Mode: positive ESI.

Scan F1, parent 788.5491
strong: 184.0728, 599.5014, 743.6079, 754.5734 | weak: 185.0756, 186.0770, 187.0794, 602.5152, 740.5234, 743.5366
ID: Formula only (level 4): ion C42H79NO10P+; adduct uncertain. Elutes at 6.3 min.
Peaks:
  184.0728 C5H15NO4P+
  599.5014 C39H67O4+
  602.5152 C38H68NO4+
  740.5234 C41H75NO8P+

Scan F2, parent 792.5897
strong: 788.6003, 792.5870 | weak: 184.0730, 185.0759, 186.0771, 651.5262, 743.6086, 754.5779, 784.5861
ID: Level 3: PC O-38:6 | C46H82NO7P | [M+H]+. Elutes at 6.3 min.
Peaks:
  184.0730 C5H15NO4P+
  754.5779 C43H81NO7P+
  792.5870 precursor

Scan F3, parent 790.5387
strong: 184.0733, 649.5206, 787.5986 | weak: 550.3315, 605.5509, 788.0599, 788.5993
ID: Ion formula C45H77NO8P+; adduct and structure open. Class: Glycerophospholipids. Elutes at 6.3 min.
Peaks:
  184.0733 C5H15NO4P+
  550.3315 C30H49NO6P+
  605.5509 C39H73O4+
  649.5206 C43H69O4+

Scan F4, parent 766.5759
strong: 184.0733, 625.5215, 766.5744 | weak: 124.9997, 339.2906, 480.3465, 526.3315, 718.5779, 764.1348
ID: Lipid: PC O-36:5 (C44H80NO7P, [M+H]+). Sum composition; the individual chains are not resolved. Elutes at 6.4 min.
Peaks:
  124.9997 C2H6O4P+
  184.0733 C5H15NO4P+
  339.2906 C21H39O3+
  480.3465 C24H51NO6P+
  526.3315 C28H49NO6P+
  625.5215 C41H69O4+
  766.5744 precursor

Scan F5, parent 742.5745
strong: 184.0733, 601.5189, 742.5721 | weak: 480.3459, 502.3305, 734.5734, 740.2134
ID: Level 3: PC O-34:3 | C42H80NO7P | [M+H]+. Only the total of carbons and double bonds is known. Elutes at 6.4 min.
Peaks:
  184.0733 C5H15NO4P+
  480.3459 C24H51NO6P+
  502.3305 C26H49NO6P+
  601.5189 C39H69O4+
  742.5721 precursor

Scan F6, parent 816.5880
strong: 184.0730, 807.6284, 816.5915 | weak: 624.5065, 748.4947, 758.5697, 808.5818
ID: Lipid: PC O-40:8 (C48H82NO7P, [M+H]+). Elutes at 6.5 min.
Peaks:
  184.0730 C5H15NO4P+
  816.5915 precursor

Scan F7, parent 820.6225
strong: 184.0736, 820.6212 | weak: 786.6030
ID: Lipid: PC O-40:6 (C48H86NO7P, [M+H]+). Elutes at 6.7 min.
Peaks:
  184.0736 C5H15NO4P+
  820.6212 precursor

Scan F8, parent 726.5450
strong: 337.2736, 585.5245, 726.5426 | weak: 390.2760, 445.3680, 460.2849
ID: Ion formula C41H77NO7P+; adduct and structure open. Class: Glycerophospholipids. Elutes at 6.7 min.
Peaks:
  337.2736 C21H37O3+
  445.3680 C29H49O3+
  460.2849 C23H43NO6P+
  585.5245 C39H69O3+
  726.5426 precursor

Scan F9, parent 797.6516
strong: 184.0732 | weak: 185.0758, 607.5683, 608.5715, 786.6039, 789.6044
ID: Ion formula C46H90N2O6P+; adduct and structure open. Elutes at 6.9 min.
Peaks:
  184.0732 C5H15NO4P+

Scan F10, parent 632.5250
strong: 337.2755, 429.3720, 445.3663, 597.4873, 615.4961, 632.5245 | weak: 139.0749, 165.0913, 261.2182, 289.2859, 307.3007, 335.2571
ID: Ion formula C39H70NO5+; adduct and structure open. Elutes at 6.9 min.
Peaks:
  139.0749 C8H11O2+
  165.0913 C10H13O2+
  307.3007 C21H39O+
  335.2571 C21H35O3+
  429.3720 C29H49O2+
  445.3663 C29H49O3+
  597.4873 C39H65O4+
  615.4961 C39H67O5+
  632.5245 precursor

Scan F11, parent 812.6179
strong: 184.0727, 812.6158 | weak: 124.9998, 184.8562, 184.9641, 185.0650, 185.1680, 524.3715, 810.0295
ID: Level 3: PC 38:3 | C46H86NO8P | [M+H]+. Elutes at 7.0 min.
Peaks:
  124.9998 C2H6O4P+
  184.0727 C5H15NO4P+
  524.3715 C26H55NO7P+
  812.6158 precursor

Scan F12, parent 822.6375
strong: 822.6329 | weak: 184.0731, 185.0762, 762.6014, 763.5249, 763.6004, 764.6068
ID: [M+H]+ of PC O-40:5, C48H88NO7P (rule-based lipid annotation). Elutes at 7.1 min.
Peaks:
  184.0731 C5H15NO4P+
  763.6004 C46H84O6P+
  764.6068 C46H85O6P+•
  822.6329 precursor

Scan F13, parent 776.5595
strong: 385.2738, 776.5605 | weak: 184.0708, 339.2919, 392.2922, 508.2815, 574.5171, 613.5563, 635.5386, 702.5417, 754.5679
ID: Ion formula C45H79NO7P+; adduct and structure open. Class: Glycerophospholipids. Elutes at 7.1 min.
Peaks:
  385.2738 C25H37O3+
  508.2815 C27H43NO6P+
  574.5171 C37H68NO3+
  613.5563 C41H73O3+
  635.5386 C43H71O3+
  776.5605 precursor

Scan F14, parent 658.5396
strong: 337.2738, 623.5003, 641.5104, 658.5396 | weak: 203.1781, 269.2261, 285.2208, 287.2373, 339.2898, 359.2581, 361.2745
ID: Lipid: DG 18:2_20:4 (C41H68O5, [M+NH4]+). Elutes at 7.2 min.
Peaks:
  203.1781 C15H23+
  269.2261 C20H29+
  285.2208 C20H29O+
  287.2373 C20H31O+
  337.2738 C21H37O3+
  339.2898 C21H39O3+
  359.2581 C23H35O3+
  361.2745 C23H37O3+
  623.5003 C41H67O4+
  641.5104 C41H69O5+
  658.5396 precursor

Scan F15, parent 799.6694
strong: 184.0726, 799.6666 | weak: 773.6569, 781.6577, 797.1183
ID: Fragments are those of a sphingomyelin. Mass fits SM 41:2;O2, C46H91N2O6P, as [M+H]+. Elutes at 7.4 min.
Peaks:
  184.0726 C5H15NO4P+
  773.6569 C44H90N2O6P+
  781.6577 C46H90N2O5P+
  799.6666 precursor

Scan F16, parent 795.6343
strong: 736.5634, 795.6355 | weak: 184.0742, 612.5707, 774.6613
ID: Likely formula C44H89N2O6P ([M+Na]+, ion C44H89N2NaO6P+). Class: Sphingolipids. Elutes at 7.4 min.
Peaks:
  736.5634 C41H80NNaO6P+
  795.6355 precursor

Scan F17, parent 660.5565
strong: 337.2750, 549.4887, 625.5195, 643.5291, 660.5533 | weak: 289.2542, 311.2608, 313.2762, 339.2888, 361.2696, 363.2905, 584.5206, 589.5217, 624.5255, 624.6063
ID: Lipid: DG 38:5 (C41H70O5, [M+NH4]+). Elutes at 7.5 min.
Peaks:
  289.2542 C20H33O+
  337.2750 C21H37O3+
  339.2888 C21H39O3+
  363.2905 C23H39O3+
  549.4887 C35H65O4+
  584.5206 C35H70NO5+
  625.5195 C41H69O4+
  643.5291 C41H71O5+
  660.5533 precursor

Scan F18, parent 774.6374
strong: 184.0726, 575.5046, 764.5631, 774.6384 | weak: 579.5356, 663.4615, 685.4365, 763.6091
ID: Level 3: PC O-36:1 | C44H88NO7P | [M+H]+. Elutes at 7.6 min.
Peaks:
  184.0726 C5H15NO4P+
  579.5356 C37H71O4+
  774.6384 precursor

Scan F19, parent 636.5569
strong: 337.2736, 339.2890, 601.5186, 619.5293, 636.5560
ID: DG 18:1_18:2, C39H70O5, [M+NH4]+; diacylglycerol by its class-specific fragments. Chain lengths come from the fragments; sn-positions and double-bond positions are open. Elutes at 7.6 min.
Peaks:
  337.2736 C21H37O3+
  339.2890 C21H39O3+
  601.5186 C39H69O4+
  619.5293 C39H71O5+
  636.5560 precursor

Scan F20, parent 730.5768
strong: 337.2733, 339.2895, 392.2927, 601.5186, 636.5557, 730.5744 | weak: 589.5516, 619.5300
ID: Ion formula C41H81NO7P+; adduct and structure open. Class: Glycerophospholipids. Elutes at 7.6 min.
Peaks:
  337.2733 C21H37O3+
  339.2895 C21H39O3+
  589.5516 C39H73O3+
  601.5186 C39H69O4+
  730.5744 precursor

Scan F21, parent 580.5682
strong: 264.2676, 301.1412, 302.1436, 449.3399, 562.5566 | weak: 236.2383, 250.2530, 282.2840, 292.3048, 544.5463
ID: Likely formula C37H73NO3 ([M+H]+, ion C37H74NO3+). Class: Sphingolipids. Elutes at 7.7 min.
Peaks:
  236.2383 C16H30N+
  250.2530 C17H32N+
  264.2676 C18H34N+
  544.5463 C37H70NO+
  562.5566 C37H72NO2+

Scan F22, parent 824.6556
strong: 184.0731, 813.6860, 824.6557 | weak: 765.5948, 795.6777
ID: [M+H]+ of PC O-40:4, C48H90NO7P (rule-based lipid annotation). Elutes at 7.7 min.
Peaks:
  184.0731 C5H15NO4P+
  824.6557 precursor

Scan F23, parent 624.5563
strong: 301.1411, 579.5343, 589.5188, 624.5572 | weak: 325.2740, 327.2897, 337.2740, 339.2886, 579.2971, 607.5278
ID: diacylglycerol; DG 35:2; C38H70O5; [M+NH4]+. Elutes at 7.8 min.
Peaks:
  325.2740 C20H37O3+
  327.2897 C20H39O3+
  337.2740 C21H37O3+
  339.2886 C21H39O3+
  579.5343 C37H71O4+
  589.5188 C38H69O4+
  607.5278 C38H71O5+
  624.5572 precursor

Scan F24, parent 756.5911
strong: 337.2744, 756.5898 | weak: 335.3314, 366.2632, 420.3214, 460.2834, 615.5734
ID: Likely formula C43H82NO7P ([M+H]+, ion C43H83NO7P+). Class: Glycerophospholipids. Elutes at 7.8 min.
Peaks:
  335.3314 C23H43O+
  337.2744 C21H37O3+
  366.2632 C21H36NO4+
  420.3214 C22H47NO4P+
  460.2834 C23H43NO6P+
  615.5734 C41H75O3+
  756.5898 precursor

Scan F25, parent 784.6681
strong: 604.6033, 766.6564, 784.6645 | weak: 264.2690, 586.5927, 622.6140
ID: Ion formula C46H90NO8+; adduct and structure open. Class: Sphingolipids. Elutes at 7.9 min.
Peaks:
  264.2690 C18H34N+
  586.5927 C40H76NO+
  604.6033 C40H78NO2+
  622.6140 C40H80NO3+
  766.6564 C46H88NO7+
  784.6645 precursor

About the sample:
Run type: pooled QC
Method: QTOF positive mode
Data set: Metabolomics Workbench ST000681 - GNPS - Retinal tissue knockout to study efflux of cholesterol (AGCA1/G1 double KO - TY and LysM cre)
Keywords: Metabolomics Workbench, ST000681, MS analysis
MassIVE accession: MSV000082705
